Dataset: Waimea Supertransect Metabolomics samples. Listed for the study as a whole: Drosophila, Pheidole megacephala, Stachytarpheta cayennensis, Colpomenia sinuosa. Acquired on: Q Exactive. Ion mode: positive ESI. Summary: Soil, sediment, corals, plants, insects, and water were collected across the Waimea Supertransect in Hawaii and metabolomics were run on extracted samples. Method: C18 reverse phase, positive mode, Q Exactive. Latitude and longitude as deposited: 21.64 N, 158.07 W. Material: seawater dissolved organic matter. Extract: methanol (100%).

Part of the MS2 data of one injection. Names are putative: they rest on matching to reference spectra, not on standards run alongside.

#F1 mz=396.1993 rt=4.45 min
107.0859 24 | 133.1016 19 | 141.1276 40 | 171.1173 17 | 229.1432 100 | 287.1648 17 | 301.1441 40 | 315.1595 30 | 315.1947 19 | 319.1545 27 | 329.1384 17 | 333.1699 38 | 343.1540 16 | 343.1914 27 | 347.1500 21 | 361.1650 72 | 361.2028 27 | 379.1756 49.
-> Ion C20H30NO7+, likely [M+NH4]+ of C20H26O7; structure open.
Fragment ions: 379.1756 C20H27O7+ (loss of NH3); 361.1650 C20H25O6+ (loss of H2O + NH3); 347.1500 C19H23O6+ (loss of CH7NO); 343.1540 C20H23O5+ (loss of 2 H2O + NH3); 333.1699 C19H25O5+ (loss of CH5NO2); 329.1384 C19H21O5+ (loss of CH9NO2); 319.1545 C18H23O5+ (loss of C2H7NO2); 315.1595 C19H23O4+ (loss of CH7NO3); 301.1441 C18H21O4+ (loss of C2H9NO3); 287.1648 C18H23O3+ (loss of C2H7NO4); 229.1432 C12H21O4+ (loss of C8H9NO3); 171.1173 C13H15+; 141.1276 C9H17O+; 133.1016 C10H13+; 107.0859 C8H11+

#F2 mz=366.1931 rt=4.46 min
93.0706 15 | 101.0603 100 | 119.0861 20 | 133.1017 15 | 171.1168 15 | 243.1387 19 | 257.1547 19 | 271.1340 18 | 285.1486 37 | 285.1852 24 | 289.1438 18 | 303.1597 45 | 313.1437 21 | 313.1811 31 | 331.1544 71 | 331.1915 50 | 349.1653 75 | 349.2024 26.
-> Ion C19H28NO6+, likely [M+NH4]+ of C19H24O6; structure open.
Fragment ions: 349.1653 C19H25O6+ (loss of NH3); 331.1544 C19H23O5+ (loss of H2O + NH3); 313.1437 C19H21O4+ (loss of 2 H2O + NH3); 303.1597 C18H23O4+ (loss of CH5NO2); 289.1438 C17H21O4+ (loss of C2H7NO2); 285.1486 C18H21O3+ (loss of CH7NO3); 271.1340 C17H19O3+ (loss of C2H9NO3); 257.1547 C17H21O2+ (loss of C2H7NO4); 243.1387 C16H19O2+ (loss of C3H9NO4); 171.1168 C13H15+ (loss of C6H13NO6); 133.1017 C10H13+; 119.0861 C9H11+; 101.0603 C5H9O2+; 93.0706 C7H9+

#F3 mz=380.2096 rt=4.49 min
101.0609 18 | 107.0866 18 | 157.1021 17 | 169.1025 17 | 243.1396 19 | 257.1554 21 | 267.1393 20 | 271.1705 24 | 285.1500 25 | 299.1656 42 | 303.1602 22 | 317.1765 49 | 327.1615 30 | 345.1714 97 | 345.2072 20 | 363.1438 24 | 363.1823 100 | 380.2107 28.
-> Ion C20H30NO6+, likely [M+NH4]+ of C20H26O6; structure open.
Fragment ions: 380.2107 precursor; 363.1823 C20H27O6+ (loss of NH3); 345.1714 C20H25O5+ (loss of H2O + NH3); 327.1615 C20H23O4+ (loss of 2 H2O + NH3); 317.1765 C19H25O4+ (loss of CH5NO2); 303.1602 C18H23O4+ (loss of C2H7NO2); 299.1656 C19H23O3+ (loss of CH7NO3); 285.1500 C18H21O3+ (loss of C2H9NO3); 271.1705 C18H23O2+ (loss of C2H7NO4); 267.1393 C18H19O2+ (loss of C2H11NO4); 257.1554 C17H21O2+ (loss of C3H9NO4); 243.1396 C16H19O2+ (loss of C4H11NO4); 169.1025 C13H13+; 157.1021 C12H13+; 107.0866 C8H11+; 101.0609 C5H9O2+

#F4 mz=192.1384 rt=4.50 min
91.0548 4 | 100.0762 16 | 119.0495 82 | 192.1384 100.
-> C12H17NO, seen as [M+H]+; assigned to DEET, CCN(CC)C(=O)c1cccc(C)c1. Likely class: Benzene and substituted derivatives.
Fragment ions: 192.1384 precursor; 119.0495 C8H7O+ (piece *C(=O)c1cccc(C)c1); 100.0762 C5H10NO+ (piece *C(=O)N(CC)CC); 91.0548 C7H7+ (piece *c1cccc(C)c1)
Structure candidates for C12H17NO [M+H]+, most likely first: 0.94 DEET, CCN(CC)C(=O)c1cccc(C)c1; 0.06 not listed

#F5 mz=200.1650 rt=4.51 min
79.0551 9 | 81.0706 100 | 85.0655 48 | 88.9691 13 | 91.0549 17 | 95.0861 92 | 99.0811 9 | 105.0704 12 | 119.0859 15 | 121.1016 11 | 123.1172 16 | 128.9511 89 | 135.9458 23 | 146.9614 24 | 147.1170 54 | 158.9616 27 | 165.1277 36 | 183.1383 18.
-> The ion is C11H22NO2+.
Fragment ions: 183.1383 C11H19O2+ (loss of NH3); 165.1277 C11H17O+ (loss of H2O + NH3); 147.1170 C11H15+ (loss of 2 H2O + NH3); 123.1172 C9H15+ (loss of C2H7NO2); 121.1016 C9H13+ (loss of C2H9NO2); 119.0859 C9H11+ (loss of C2H11NO2); 105.0704 C8H9+ (loss of C3H13NO2); 99.0811 C6H11O+ (loss of C5H11NO); 95.0861 C7H11+ (loss of C4H11NO2); 91.0549 C7H7+ (loss of C4H15NO2); 85.0655 C5H9O+ (loss of C6H13NO); 81.0706 C6H9+ (loss of C5H13NO2); 79.0551 C6H7+ (loss of C5H15NO2)

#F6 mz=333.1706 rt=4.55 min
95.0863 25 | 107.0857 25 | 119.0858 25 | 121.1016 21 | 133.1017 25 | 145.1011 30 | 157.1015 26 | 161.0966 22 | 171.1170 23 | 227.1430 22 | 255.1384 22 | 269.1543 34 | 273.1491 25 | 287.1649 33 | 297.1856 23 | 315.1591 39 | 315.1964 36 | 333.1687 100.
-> The ion is C19H25O5+.
Fragment ions: 333.1687 precursor; 315.1591 C19H23O4+ (loss of H2O); 287.1649 C18H23O3+ (loss of CH2O2); 273.1491 C17H21O3+ (loss of C2H4O2); 269.1543 C18H21O2+ (loss of CH2O2 + H2O); 255.1384 C17H19O2+ (loss of C2H6O3); 227.1430 C16H19O+ (loss of C3H6O4); 171.1170 C13H15+ (loss of C6H10O5); 161.0966 C11H13O+ (loss of C8H12O4); 157.1015 C12H13+ (loss of C7H12O5); 145.1011 C11H13+ (loss of C8H12O5); 133.1017 C10H13+; 121.1016 C9H13+; 119.0858 C9H11+; 107.0857 C8H11+; 95.0863 C7H11+

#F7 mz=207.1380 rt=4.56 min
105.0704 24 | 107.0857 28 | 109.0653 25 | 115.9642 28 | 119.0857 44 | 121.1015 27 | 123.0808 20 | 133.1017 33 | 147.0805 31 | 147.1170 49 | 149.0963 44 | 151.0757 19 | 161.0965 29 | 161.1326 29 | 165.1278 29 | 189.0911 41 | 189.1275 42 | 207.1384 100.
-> The ion is C13H19O2+.
Fragment ions: 207.1384 precursor; 189.1275 C13H17O+ (loss of H2O); 165.1278 C11H17O+ (loss of C2H2O); 161.1326 C12H17+ (loss of CH2O2); 161.0965 C11H13O+ (loss of C2H6O); 151.0757 C9H11O2+ (loss of C4H8); 149.0963 C10H13O+ (loss of C3H6O); 147.1170 C11H15+ (loss of C2H4O2); 147.0805 C10H11O+ (loss of C3H8O); 133.1017 C10H13+ (loss of C3H6O2); 123.0808 C8H11O+ (loss of C5H8O); 121.1015 C9H13+ (loss of C4H6O2); 119.0857 C9H11+ (loss of C4H8O2); 109.0653 C7H9O+ (loss of C6H10O); 107.0857 C8H11+ (loss of C5H8O2); 105.0704 C8H9+ (loss of C5H10O2)

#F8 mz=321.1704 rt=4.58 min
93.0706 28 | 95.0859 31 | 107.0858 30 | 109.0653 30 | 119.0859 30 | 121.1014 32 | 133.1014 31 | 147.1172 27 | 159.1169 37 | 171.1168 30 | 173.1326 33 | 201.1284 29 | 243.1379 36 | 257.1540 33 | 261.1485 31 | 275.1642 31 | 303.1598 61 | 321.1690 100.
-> Ion C18H25O5+, likely [M+H]+ of C18H24O5; structure open.
Fragment ions: 321.1690 precursor; 303.1598 C18H23O4+ (loss of H2O); 275.1642 C17H23O3+ (loss of CH2O2); 261.1485 C16H21O3+ (loss of C2H4O2); 257.1540 C17H21O2+ (loss of CH2O2 + H2O); 243.1379 C16H19O2+ (loss of C2H6O3); 201.1284 C14H17O+ (loss of C4H8O4); 173.1326 C13H17+ (loss of C5H8O5); 171.1168 C13H15+ (loss of C5H10O5); 159.1169 C12H15+ (loss of C6H10O5); 147.1172 C11H15+ (loss of C7H10O5); 133.1014 C10H13+ (loss of C8H12O5); 121.1014 C9H13+; 119.0859 C9H11+; 109.0653 C7H9O+; 107.0858 C8H11+; 95.0859 C7H11+; 93.0706 C7H9+

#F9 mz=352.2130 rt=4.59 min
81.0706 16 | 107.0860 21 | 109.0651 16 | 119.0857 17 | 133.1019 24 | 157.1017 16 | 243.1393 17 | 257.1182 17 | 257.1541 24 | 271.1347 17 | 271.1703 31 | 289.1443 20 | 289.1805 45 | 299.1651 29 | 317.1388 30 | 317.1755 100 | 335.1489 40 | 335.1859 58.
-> Ion C19H30NO5+, likely [M+NH4]+ of C19H26O5; structure open.
Fragment ions: 335.1859 C19H27O5+ (loss of NH3); 317.1755 C19H25O4+ (loss of H2O + NH3); 299.1651 C19H23O3+ (loss of 2 H2O + NH3); 289.1805 C18H25O3+ (loss of CH5NO2); 289.1443 C17H21O4+ (loss of C2H9NO); 271.1703 C18H23O2+ (loss of CH7NO3); 271.1347 C17H19O3+ (loss of C2H11NO2); 257.1541 C17H21O2+ (loss of C2H9NO3); 257.1182 C16H17O3+ (loss of C3H13NO2); 243.1393 C16H19O2+ (loss of C3H11NO3); 157.1017 C12H13+ (loss of C7H17NO5); 133.1019 C10H13+; 119.0857 C9H11+; 109.0651 C7H9O+; 107.0860 C8H11+; 81.0706 C6H9+

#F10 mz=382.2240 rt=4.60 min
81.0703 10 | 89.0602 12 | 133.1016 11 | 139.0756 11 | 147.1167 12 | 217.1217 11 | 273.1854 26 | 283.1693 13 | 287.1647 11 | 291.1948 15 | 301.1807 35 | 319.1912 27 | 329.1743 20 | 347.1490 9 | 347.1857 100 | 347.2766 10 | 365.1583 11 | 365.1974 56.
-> Ion C20H32NO6+, likely [M+NH4]+ of C20H28O6; structure open.
Fragment ions: 365.1974 C20H29O6+ (loss of NH3); 347.1857 C20H27O5+ (loss of H2O + NH3); 329.1743 C20H25O4+ (loss of 2 H2O + NH3); 319.1912 C19H27O4+ (loss of CH5NO2); 301.1807 C19H25O3+ (loss of CH7NO3); 291.1948 C18H27O3+ (loss of C2H5NO3); 287.1647 C18H23O3+ (loss of C2H9NO3); 283.1693 C19H23O2+ (loss of CH9NO4); 273.1854 C18H25O2+ (loss of C2H7NO4); 147.1167 C11H15+; 139.0756 C8H11O2+; 133.1016 C10H13+; 89.0602 C4H9O2+; 81.0703 C6H9+

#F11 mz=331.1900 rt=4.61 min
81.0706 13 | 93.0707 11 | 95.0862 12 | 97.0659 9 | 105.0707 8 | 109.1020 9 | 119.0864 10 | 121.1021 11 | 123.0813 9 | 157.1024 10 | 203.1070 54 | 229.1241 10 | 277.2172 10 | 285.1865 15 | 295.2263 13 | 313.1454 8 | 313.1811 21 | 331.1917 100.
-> The ion is C20H27O4+.
Fragment ions: 331.1917 precursor; 313.1811 C20H25O3+ (loss of H2O); 285.1865 C19H25O2+ (loss of CH2O2); 229.1241 C15H17O2+ (loss of C5H10O2); 203.1070 C13H15O2+ (loss of C7H12O2); 157.1024 C12H13+ (loss of C8H14O4); 123.0813 C8H11O+; 121.1021 C9H13+; 119.0864 C9H11+; 109.1020 C8H13+; 105.0707 C8H9+; 97.0659 C6H9O+; 95.0862 C7H11+; 93.0707 C7H9+; 81.0706 C6H9+

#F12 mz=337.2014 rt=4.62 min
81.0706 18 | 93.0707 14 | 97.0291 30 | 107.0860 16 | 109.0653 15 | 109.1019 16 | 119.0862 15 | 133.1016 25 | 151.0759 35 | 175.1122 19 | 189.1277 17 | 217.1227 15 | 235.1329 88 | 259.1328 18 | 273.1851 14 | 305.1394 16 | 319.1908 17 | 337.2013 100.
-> The ion is C19H29O5+.
Fragment ions: 337.2013 precursor; 319.1908 C19H27O4+ (loss of H2O); 273.1851 C18H25O2+ (loss of CH2O2 + H2O); 259.1328 C16H19O3+ (loss of C3H10O2); 235.1329 C14H19O3+ (loss of C5H10O2); 217.1227 C14H17O2+ (loss of C5H12O3); 189.1277 C13H17O+ (loss of C6H12O4); 175.1122 C12H15O+ (loss of C7H14O4); 151.0759 C9H11O2+ (loss of C10H18O3); 133.1016 C10H13+; 119.0862 C9H11+; 109.1019 C8H13+; 109.0653 C7H9O+; 107.0860 C8H11+; 97.0291 C5H5O2+; 93.0707 C7H9+; 81.0706 C6H9+

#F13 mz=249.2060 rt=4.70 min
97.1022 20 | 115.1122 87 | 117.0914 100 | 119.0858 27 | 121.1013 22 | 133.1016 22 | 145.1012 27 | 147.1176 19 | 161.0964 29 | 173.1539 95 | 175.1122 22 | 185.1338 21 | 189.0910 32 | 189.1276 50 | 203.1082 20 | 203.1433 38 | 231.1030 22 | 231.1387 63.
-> Ion C13H29O4+, likely [M+H]+ of C13H28O4; structure open. Likely class: Organooxygen compounds.
Fragment ions: 173.1539 C10H21O2+ (loss of C3H8O2); 147.1176 C11H15+ (loss of C2H14O4); 133.1016 C10H13+ (loss of C3H16O4); 121.1013 C9H13+ (loss of C4H16O4); 119.0858 C9H11+ (loss of C4H18O4); 117.0914 C6H13O2+ (loss of C7H16O2); 115.1122 C7H15O+ (loss of C6H14O3); 97.1022 C7H13+ (loss of C6H16O4)

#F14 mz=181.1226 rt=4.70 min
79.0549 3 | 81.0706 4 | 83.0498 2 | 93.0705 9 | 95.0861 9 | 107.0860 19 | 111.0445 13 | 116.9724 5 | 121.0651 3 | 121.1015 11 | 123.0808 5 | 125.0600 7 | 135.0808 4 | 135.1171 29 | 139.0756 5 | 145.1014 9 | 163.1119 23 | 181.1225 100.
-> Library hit: Dihydroactinidiolide; C11H16O2; [M+H]+; CC1(C)CCCC2(C)OC(=O)C=C12. Class: Organoheterocyclic compounds > Benzofurans.
Fragment ions: 181.1225 precursor; 163.1119 C11H15O+ (loss of H2O); 145.1014 C11H13+ (loss of 2 H2O); 139.0756 C8H11O2+ (loss of C3H6); 135.1171 C10H15+ (loss of CH2O2); 125.0600 C7H9O2+ (loss of C4H8); 123.0808 C8H11O+ (loss of C3H6O); 121.1015 C9H13+ (loss of C2H4O2); 121.0651 C8H9O+ (loss of C3H8O); 111.0445 C6H7O2+ (loss of C5H10); 107.0860 C8H11+ (loss of C3H6O2); 95.0861 C7H11+ (loss of C4H6O2); 93.0705 C7H9+ (loss of C4H8O2); 81.0706 C6H9+ (loss of C5H8O2); 79.0549 C6H7+ (loss of C5H10O2)

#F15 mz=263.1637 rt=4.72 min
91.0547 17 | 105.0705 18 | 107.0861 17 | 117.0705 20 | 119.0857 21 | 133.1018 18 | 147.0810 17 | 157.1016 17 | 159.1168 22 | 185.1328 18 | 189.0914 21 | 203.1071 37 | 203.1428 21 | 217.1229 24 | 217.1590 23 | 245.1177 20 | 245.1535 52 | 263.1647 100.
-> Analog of parthenolide (C=C1C(=O)OC2C1CCC(C)=CCCC1(C)OC21); mass difference +14.0157, +CH2. Likely C16H22O3, observed as [M+H]+. The scaffold is a hypothesis.
Fragment ions: 263.1647 precursor; 245.1535 C16H21O2+ (loss of H2O); 217.1590 C15H21O+ (loss of CH2O2); 217.1229 C14H17O2+ (loss of C2H6O); 203.1428 C14H19O+ (loss of C2H4O2); 203.1071 C13H15O2+ (loss of C3H8O); 189.0914 C12H13O2+ (loss of C4H10O); 185.1328 C14H17+ (loss of C2H6O3); 159.1168 C12H15+ (loss of C4H8O3); 157.1016 C12H13+ (loss of C4H10O3); 147.0810 C10H11O+ (loss of C6H12O2); 133.1018 C10H13+ (loss of C6H10O3); 119.0857 C9H11+ (loss of C7H12O3); 117.0705 C9H9+ (loss of C7H14O3); 107.0861 C8H11+ (loss of C8H12O3); 105.0705 C8H9+ (loss of C8H14O3); 91.0547 C7H7+ (loss of C9H16O3)

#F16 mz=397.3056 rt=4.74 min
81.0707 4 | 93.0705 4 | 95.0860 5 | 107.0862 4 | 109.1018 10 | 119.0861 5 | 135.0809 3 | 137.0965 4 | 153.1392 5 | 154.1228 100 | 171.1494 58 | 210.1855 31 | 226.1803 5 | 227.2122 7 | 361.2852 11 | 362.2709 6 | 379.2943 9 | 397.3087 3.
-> Ion C22H41N2O4+, likely [M+H]+ of C22H40N2O4; structure open.
Fragment ions: 397.3087 precursor; 362.2709 C22H36NO3+ (loss of H2O + NH3); 361.2852 C22H37N2O2+ (loss of 2 H2O); 227.2122 C13H27N2O+ (loss of C9H14O3); 226.1803 C13H24NO2+ (loss of C9H17NO2); 210.1855 C13H24NO+ (loss of C9H17NO3); 171.1494 C9H19N2O+; 154.1228 C9H16NO+; 153.1392 C9H17N2+; 137.0965 C9H13O+; 119.0861 C9H11+; 109.1018 C8H13+; 95.0860 C7H11+
Structure candidates for C22H40N2O4 [M+H]+, most likely first: 0.11 NC(=O)CC1(CNC(=O)CCCCCCCCCCCC(=O)O)CCCCC1 (in silico); 0.89 not listed

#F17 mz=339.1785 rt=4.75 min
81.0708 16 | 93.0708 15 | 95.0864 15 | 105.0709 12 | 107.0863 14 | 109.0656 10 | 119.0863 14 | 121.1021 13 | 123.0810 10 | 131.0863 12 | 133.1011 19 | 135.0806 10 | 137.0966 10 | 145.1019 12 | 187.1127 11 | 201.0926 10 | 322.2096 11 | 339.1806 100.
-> The ion is C18H27O6+. Another ion of the same compound would help confirm this.
Fragment ions: 339.1806 precursor; 187.1127 C13H15O+ (loss of C5H12O5); 145.1019 C11H13+ (loss of C7H14O6); 137.0966 C9H13O+; 135.0806 C9H11O+; 133.1011 C10H13+; 131.0863 C10H11+; 123.0810 C8H11O+; 121.1021 C9H13+; 119.0863 C9H11+; 109.0656 C7H9O+; 107.0863 C8H11+; 105.0709 C8H9+; 95.0864 C7H11+; 93.0708 C7H9+; 81.0708 C6H9+

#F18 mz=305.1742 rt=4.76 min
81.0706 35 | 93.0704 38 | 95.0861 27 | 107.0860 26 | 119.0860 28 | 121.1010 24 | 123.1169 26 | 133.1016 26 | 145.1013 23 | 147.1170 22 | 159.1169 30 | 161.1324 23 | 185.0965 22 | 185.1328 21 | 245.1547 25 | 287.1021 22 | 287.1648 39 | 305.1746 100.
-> Level 3: related to the [M+H]+ ion of parthenolide, C=C1C(=O)OC2C1CCC(C)=CCCC1(C)OC21, with +C3H4O (+56.0262 Da). Formula C18H24O4, [M+H]+. The link is tentative.
Fragment ions: 305.1746 precursor; 287.1648 C18H23O3+ (loss of H2O); 245.1547 C16H21O2+ (loss of C2H4O2); 185.1328 C14H17+ (loss of C4H8O4); 185.0965 C13H13O+ (loss of C5H12O3); 161.1324 C12H17+ (loss of C6H8O4); 159.1169 C12H15+ (loss of C6H10O4); 147.1170 C11H15+ (loss of C7H10O4); 145.1013 C11H13+ (loss of C7H12O4); 133.1016 C10H13+ (loss of C8H12O4); 121.1010 C9H13+ (loss of C9H12O4); 119.0860 C9H11+ (loss of C9H14O4); 107.0860 C8H11+ (loss of C10H14O4); 95.0861 C7H11+; 93.0704 C7H9+; 81.0706 C6H9+

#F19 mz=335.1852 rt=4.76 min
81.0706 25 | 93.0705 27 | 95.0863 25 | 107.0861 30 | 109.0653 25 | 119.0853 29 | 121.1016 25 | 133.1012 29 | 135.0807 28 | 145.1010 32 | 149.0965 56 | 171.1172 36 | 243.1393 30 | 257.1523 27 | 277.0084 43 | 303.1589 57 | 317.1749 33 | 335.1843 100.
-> The ion is C19H27O5+.
Fragment ions: 335.1843 precursor; 317.1749 C19H25O4+ (loss of H2O); 303.1589 C18H23O4+ (loss of CH4O); 243.1393 C16H19O2+ (loss of C3H8O3); 171.1172 C13H15+ (loss of C6H12O5); 149.0965 C10H13O+ (loss of C9H14O4); 145.1010 C11H13+ (loss of C8H14O5); 135.0807 C9H11O+; 133.1012 C10H13+; 121.1016 C9H13+; 119.0853 C9H11+; 109.0653 C7H9O+; 107.0861 C8H11+; 95.0863 C7H11+; 93.0705 C7H9+; 81.0706 C6H9+

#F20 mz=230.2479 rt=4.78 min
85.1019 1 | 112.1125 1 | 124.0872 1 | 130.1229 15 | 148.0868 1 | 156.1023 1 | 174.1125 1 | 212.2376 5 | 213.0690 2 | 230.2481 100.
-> Ion C14H32NO+, likely [M+H]+ of C14H31NO; structure open.
Fragment ions: 230.2481 precursor; 212.2376 C14H30N+ (loss of H2O); 130.1229 C7H16NO+ (loss of C7H16); 112.1125 C7H14N+ (loss of C7H18O); 85.1019 C6H13+ (loss of C8H19NO)

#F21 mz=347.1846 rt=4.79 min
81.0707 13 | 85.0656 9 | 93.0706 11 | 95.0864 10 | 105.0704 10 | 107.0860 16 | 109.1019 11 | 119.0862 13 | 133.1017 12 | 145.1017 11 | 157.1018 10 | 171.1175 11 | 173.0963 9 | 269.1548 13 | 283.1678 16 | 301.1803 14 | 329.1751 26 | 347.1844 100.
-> The ion is C20H27O5+.
Fragment ions: 347.1844 precursor; 329.1751 C20H25O4+ (loss of H2O); 301.1803 C19H25O3+ (loss of CH2O2); 269.1548 C18H21O2+ (loss of C2H6O3); 173.0963 C12H13O+ (loss of C8H14O4); 171.1175 C13H15+ (loss of C7H12O5); 157.1018 C12H13+ (loss of C8H14O5); 145.1017 C11H13+; 133.1017 C10H13+; 119.0862 C9H11+; 109.1019 C8H13+; 107.0860 C8H11+; 105.0704 C8H9+; 95.0864 C7H11+; 93.0706 C7H9+; 85.0656 C5H9O+; 81.0707 C6H9+

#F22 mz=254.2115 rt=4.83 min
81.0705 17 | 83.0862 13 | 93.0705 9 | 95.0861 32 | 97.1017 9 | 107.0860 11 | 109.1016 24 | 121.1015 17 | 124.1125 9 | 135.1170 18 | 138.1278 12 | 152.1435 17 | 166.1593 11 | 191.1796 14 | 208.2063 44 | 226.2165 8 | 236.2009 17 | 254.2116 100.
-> The ion is C15H28NO2+.
Fragment ions: 254.2116 precursor; 236.2009 C15H26NO+ (loss of H2O); 226.2165 C14H28NO+ (loss of CO); 208.2063 C14H26N+ (loss of CH2O2); 191.1796 C14H23+ (loss of CH5NO2); 166.1593 C11H20N+ (loss of C4H8O2); 152.1435 C10H18N+ (loss of C5H10O2); 138.1278 C9H16N+ (loss of C6H12O2); 135.1170 C10H15+ (loss of C5H13NO2); 124.1125 C8H14N+ (loss of C7H14O2); 121.1015 C9H13+ (loss of C6H15NO2); 109.1016 C8H13+ (loss of C7H15NO2); 107.0860 C8H11+ (loss of C7H17NO2); 97.1017 C7H13+ (loss of C8H15NO2); 95.0861 C7H11+ (loss of C8H17NO2); 93.0705 C7H9+ (loss of C8H19NO2); 83.0862 C6H11+ (loss of C9H17NO2); 81.0705 C6H9+ (loss of C9H19NO2)

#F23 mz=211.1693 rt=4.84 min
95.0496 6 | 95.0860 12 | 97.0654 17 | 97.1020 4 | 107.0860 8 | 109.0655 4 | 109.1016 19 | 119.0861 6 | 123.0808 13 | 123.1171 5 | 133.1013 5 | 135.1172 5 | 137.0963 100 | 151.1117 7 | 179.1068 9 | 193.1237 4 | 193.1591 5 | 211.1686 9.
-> The ion is C13H23O2+.
Fragment ions: 211.1686 precursor; 193.1591 C13H21O+ (loss of H2O); 151.1117 C10H15O+ (loss of C3H8O); 137.0963 C9H13O+ (loss of C4H10O); 135.1172 C10H15+ (loss of C3H8O2); 133.1013 C10H13+ (loss of C3H10O2); 123.1171 C9H15+ (loss of C4H8O2); 123.0808 C8H11O+ (loss of C5H12O); 109.1016 C8H13+ (loss of C5H10O2); 107.0860 C8H11+ (loss of C5H12O2); 97.0654 C6H9O+ (loss of C7H14O); 95.0860 C7H11+ (loss of C6H12O2); 95.0496 C6H7O+ (loss of C7H16O)

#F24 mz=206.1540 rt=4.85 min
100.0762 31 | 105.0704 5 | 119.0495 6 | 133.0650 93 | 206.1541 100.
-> Ion C13H20NO+, likely [M+H]+ of C13H19NO; structure open. Likely class: Benzene and substituted derivatives.
Fragment ions: 206.1541 precursor; 133.0650 C9H9O+ (loss of C4H11N); 119.0495 C8H7O+ (loss of C5H13N); 105.0704 C8H9+ (loss of C5H11NO); 100.0762 C5H10NO+ (loss of C8H10)

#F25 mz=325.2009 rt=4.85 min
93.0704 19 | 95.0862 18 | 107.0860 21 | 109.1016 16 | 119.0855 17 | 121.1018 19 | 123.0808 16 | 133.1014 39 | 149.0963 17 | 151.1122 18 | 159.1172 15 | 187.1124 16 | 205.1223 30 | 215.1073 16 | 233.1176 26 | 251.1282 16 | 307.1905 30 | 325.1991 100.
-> Not annotated.

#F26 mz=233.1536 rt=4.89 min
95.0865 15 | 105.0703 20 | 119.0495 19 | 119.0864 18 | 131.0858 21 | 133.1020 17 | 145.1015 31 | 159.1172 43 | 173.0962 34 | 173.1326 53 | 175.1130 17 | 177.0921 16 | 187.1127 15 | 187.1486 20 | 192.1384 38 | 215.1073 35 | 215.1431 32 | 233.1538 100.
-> The ion is C15H21O2+.
Fragment ions: 233.1538 precursor; 215.1431 C15H19O+ (loss of H2O); 187.1486 C14H19+ (loss of CH2O2); 187.1127 C13H15O+ (loss of C2H6O); 177.0921 C11H13O2+ (loss of C4H8); 175.1130 C12H15O+ (loss of C3H6O); 173.1326 C13H17+ (loss of C2H4O2); 173.0962 C12H13O+ (loss of C3H8O); 159.1172 C12H15+ (loss of C3H6O2); 145.1015 C11H13+ (loss of C4H8O2); 133.1020 C10H13+ (loss of C5H8O2); 131.0858 C10H11+ (loss of C5H10O2); 119.0864 C9H11+ (loss of C6H10O2); 119.0495 C8H7O+ (loss of C7H14O); 105.0703 C8H9+ (loss of C7H12O2); 95.0865 C7H11+ (loss of C8H10O2)

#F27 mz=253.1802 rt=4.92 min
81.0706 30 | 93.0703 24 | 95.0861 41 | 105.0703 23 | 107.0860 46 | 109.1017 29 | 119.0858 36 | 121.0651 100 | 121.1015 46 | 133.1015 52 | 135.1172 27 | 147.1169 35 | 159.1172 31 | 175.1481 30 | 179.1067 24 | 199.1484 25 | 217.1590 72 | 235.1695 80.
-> Ion C15H25O3+, likely [M+H]+ of C15H24O3; structure open.
Fragment ions: 235.1695 C15H23O2+ (loss of H2O); 217.1590 C15H21O+ (loss of 2 H2O); 199.1484 C15H19+ (loss of 3 H2O); 179.1067 C11H15O2+ (loss of C4H10O); 175.1481 C13H19+ (loss of C2H6O3); 159.1172 C12H15+ (loss of C3H10O3); 147.1169 C11H15+ (loss of C4H10O3); 135.1172 C10H15+ (loss of C5H10O3); 133.1015 C10H13+ (loss of C5H12O3); 121.1015 C9H13+ (loss of C6H12O3); 121.0651 C8H9O+ (loss of C7H16O2); 119.0858 C9H11+ (loss of C6H14O3); 109.1017 C8H13+ (loss of C7H12O3); 107.0860 C8H11+ (loss of C7H14O3); 105.0703 C8H9+ (loss of C7H16O3); 95.0861 C7H11+ (loss of C8H14O3); 93.0703 C7H9+ (loss of C8H16O3); 81.0706 C6H9+ (loss of C9H16O3)

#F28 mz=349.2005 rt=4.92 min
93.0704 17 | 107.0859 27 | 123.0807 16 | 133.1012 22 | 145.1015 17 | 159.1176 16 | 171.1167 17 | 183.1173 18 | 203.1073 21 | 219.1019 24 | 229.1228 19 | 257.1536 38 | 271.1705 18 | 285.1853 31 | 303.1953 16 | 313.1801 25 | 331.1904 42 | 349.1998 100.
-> The ion is C20H29O5+.
Fragment ions: 349.1998 precursor; 331.1904 C20H27O4+ (loss of H2O); 313.1801 C20H25O3+ (loss of 2 H2O); 303.1953 C19H27O3+ (loss of CH2O2); 285.1853 C19H25O2+ (loss of CH2O2 + H2O); 271.1705 C18H23O2+ (loss of C2H6O3); 257.1536 C17H21O2+ (loss of C3H8O3); 229.1228 C15H17O2+ (loss of C5H12O3); 219.1019 C13H15O3+ (loss of C7H14O2); 203.1073 C13H15O2+ (loss of C7H14O3); 183.1173 C14H15+ (loss of C6H14O5); 171.1167 C13H15+ (loss of C7H14O5); 159.1176 C12H15+ (loss of C8H14O5); 145.1015 C11H13+; 133.1012 C10H13+; 123.0807 C8H11O+; 107.0859 C8H11+; 93.0704 C7H9+

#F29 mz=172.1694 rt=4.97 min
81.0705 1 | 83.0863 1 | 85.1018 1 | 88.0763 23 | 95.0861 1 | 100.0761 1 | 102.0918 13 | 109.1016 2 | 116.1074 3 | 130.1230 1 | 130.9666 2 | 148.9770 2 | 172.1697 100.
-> The ion is C10H22NO+.
Fragment ions: 172.1697 precursor; 116.1074 C6H14NO+ (loss of C4H8); 109.1016 C8H13+ (loss of C2H9NO); 102.0918 C5H12NO+ (loss of C5H10); 100.0761 C5H10NO+ (loss of C5H12); 95.0861 C7H11+ (loss of C3H11NO); 88.0763 C4H10NO+ (loss of C6H12)
